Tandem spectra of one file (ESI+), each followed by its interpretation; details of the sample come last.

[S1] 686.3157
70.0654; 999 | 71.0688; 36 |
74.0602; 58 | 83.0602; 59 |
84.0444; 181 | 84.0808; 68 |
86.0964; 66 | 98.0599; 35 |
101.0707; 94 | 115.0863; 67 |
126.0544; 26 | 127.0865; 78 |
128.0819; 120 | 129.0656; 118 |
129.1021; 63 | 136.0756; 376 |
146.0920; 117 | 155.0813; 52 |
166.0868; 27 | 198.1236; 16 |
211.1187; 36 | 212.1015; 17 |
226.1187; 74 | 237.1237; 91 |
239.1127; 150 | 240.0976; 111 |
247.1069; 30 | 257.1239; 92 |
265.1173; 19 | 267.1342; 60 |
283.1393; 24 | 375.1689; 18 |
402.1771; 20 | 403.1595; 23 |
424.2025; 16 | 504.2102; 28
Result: Composition C32H44N7O10+; not identified further. Estimated probability 1.00. tR 168 s.
Peaks: 70.0654 C4H8N+ | 74.0602 C3H8NO+ | 83.0602 C4H7N2+ | 84.0444 C4H6NO+ | 84.0808 C5H10N+ | 86.0964 C5H12N+ | 101.0707 C4H9N2O+ | 115.0863 C5H11N2O+ | 127.0865 C6H11N2O+ | 128.0819 C5H10N3O+ | 129.0656 C5H9N2O2+ | 129.1021 C6H13N2O+ | 136.0756 C8H10NO+ | 146.0920 C5H12N3O2+ | 155.0813 C7H11N2O2+ | 226.1187 C10H16N3O3+ | 237.1237 C12H17N2O3+ | 240.0976 C10H14N3O4+

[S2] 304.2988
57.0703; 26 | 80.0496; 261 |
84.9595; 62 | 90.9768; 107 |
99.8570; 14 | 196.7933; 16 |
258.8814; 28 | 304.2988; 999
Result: [M]+ of C21H38N: Cetylpyridinium, CCCCCCCCCCCCCCCC[n+]1ccccc1, or an isomer much like it. Estimated probability 0.95. tR 403 s.
Peaks: 57.0703 C4H9+ | 80.0496 C5H6N+ | 304.2988 C21H38N+ (precursor)
Possible structures for C21H38N [M]+ (probability): Cetylpyridinium, CCCCCCCCCCCCCCCC[n+]1ccccc1 0.95 | not listed 0.05

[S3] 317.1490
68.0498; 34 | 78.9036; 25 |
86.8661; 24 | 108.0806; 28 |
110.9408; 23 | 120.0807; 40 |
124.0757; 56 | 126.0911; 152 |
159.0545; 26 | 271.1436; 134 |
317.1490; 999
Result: Likely formula C17H20N2O4 ([M+H]+, ion C17H21N2O4+). Estimated probability 0.70. tR 205 s.
Peaks: 68.0498 C4H6N+ | 108.0806 C7H10N+ | 120.0807 C8H10N+ | 124.0757 C7H10NO+ | 126.0911 C7H12NO+ | 159.0545 C9H7N2O+ | 271.1436 C16H19N2O2+ loss of CH2O2 | 317.1490 C17H21N2O4+ (precursor)

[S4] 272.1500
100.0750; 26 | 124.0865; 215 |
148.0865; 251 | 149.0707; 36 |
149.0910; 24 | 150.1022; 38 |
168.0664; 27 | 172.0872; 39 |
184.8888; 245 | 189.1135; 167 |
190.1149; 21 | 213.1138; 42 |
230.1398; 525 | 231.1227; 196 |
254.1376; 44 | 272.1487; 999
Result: Composition C14H18N5O+; not identified further. Another ion of the same compound would help confirm this. Estimated probability 0.96. tR 707 s.
Peaks: 100.0750 C5H10NO+ | 124.0865 C6H10N3+ | 148.0865 C8H10N3+ | 149.0707 C8H9N2O+ | 150.1022 C8H12N3+ | 172.0872 C10H10N3+ | 189.1135 C10H13N4+ loss of C4H5NO | 213.1138 C12H13N4+ loss of C2H5NO | 230.1398 C12H16N5+ loss of C2H2O | 231.1227 C12H15N4O+ loss of C2H3N | 272.1487 C14H18N5O+ (precursor)

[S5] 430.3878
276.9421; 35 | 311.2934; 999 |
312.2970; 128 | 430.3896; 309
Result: Composition C25H52NO4+; not identified further. Estimated probability 0.91. tR 418 s.
Peaks: 311.2934 C20H39O2+ | 430.3896 C25H52NO4+ (precursor)

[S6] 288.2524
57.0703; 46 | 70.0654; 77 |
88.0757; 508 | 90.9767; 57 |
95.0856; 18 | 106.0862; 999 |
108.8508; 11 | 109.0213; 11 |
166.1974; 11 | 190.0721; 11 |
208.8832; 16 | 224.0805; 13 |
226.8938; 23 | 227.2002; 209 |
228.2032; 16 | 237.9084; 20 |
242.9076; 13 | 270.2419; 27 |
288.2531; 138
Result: Lauryl diethanolamide, C16H33NO3, [M+H]+, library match (level 2). SMILES C(CO)N(CCO)C(=O)CCCCCCCCCCC Branching and double-bond position are not determined by this spectrum. tR 333 s.
Peaks: 57.0703 C4H9+ | 70.0654 C4H8N+ | 88.0757 C4H10NO+ | 95.0856 C7H11+ | 106.0862 C4H12NO2+ | 227.2002 C14H27O2+ loss of C2H7NO | 270.2419 C16H32NO2+ loss of H2O | 288.2531 C16H34NO3+ (precursor)

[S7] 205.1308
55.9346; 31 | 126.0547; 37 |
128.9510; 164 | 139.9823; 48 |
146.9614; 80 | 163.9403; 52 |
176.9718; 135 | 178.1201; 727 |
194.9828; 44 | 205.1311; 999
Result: Composition C10H18N2NaO+; not identified further. Estimated probability 0.94. tR 193 s.
Peaks: 178.1201 C9H17NNaO+ loss of HCN | 205.1311 C10H18N2NaO+ (precursor)

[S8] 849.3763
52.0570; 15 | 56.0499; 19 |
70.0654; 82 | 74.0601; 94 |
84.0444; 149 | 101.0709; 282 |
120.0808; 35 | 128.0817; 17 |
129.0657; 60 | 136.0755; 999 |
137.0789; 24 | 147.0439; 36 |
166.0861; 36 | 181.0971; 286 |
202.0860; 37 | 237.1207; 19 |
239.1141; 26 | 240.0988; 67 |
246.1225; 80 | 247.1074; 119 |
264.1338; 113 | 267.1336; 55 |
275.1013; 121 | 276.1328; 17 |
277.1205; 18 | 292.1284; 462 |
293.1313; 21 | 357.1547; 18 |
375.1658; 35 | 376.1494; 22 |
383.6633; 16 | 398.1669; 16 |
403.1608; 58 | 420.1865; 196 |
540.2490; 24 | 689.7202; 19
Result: Composition C41H53N8O12+; not identified further. Estimated probability 0.97. tR 179 s.
Peaks: 70.0654 C4H8N+ | 74.0601 C3H8NO+ | 84.0444 C4H6NO+ | 101.0709 C4H9N2O+ | 129.0657 C5H9N2O2+ | 136.0755 C8H10NO+ | 181.0971 C9H13N2O2+ | 247.1074 C13H15N2O3+ | 264.1338 C13H18N3O3+ | 292.1284 C14H18N3O4+

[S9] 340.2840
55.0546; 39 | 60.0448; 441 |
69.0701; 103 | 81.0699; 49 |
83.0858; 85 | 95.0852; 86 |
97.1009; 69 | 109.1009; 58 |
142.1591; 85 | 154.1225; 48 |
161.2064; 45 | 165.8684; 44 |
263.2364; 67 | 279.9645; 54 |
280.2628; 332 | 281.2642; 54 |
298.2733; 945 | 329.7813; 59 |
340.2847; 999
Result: Composition C20H38NO3+; not identified further. Estimated probability 1.00. tR 428 s.
Peaks: 55.0546 C4H7+ | 60.0448 C2H6NO+ | 69.0701 C5H9+ | 81.0699 C6H9+ | 83.0858 C6H11+ | 95.0852 C7H11+ | 97.1009 C7H13+ | 109.1009 C8H13+ | 142.1591 C9H20N+ | 154.1225 C9H16NO+ | 263.2364 C18H31O+ loss of C2H7NO2 | 280.2628 C18H34NO+ loss of C2H4O2 | 298.2733 C18H36NO2+ loss of C2H2O | 340.2847 C20H38NO3+ (precursor)

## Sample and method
Organism: Homo sapiens
MS platform: Q Exactive
Run details: time: 12:00 h; material: saliva; extract: 80% methanol
Project: SEED - Saliva Dataset
Keywords: saliva, human, SEED
